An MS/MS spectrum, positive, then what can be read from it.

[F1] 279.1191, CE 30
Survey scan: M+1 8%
m/z 130.0500:100 C5H8NO3+; 279.1195:45 precursor; 243.0979:38 C10H15N2O5+; 97.0286:38 C5H5O2+; 214.0712:37 C9H12NO5+; 81.0336:35 C5H5O+; 208.0608:31 C10H10NO4+; 226.0711:23 C10H12NO5+; 147.0765:23 C5H11N2O3+; 225.0872:21 C10H13N2O4+.
Result: Likely formula C10H18N2O7 ([M+H]+, ion C10H19N2O7+). RT 8.6 min.
Structure candidates for C10H18N2O7 [M+H]+, most likely first: NC(=O)CCC(NCC(=O)C(O)C(O)CO)C(=O)O (in silico): 8%; NC(=O)CCC(NC1OC(CO)C(O)C1O)C(=O)O: 3%; none of these: 89%

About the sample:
Organism: Arabidopsis thaliana
Acquired on: Thermo Q Exactive HF hybrid Orbitrap
Method: HILIC amide, positive mode
Material: plant tissue
Data set: Arabidopsis Nit1 knockout metabolomics
Repository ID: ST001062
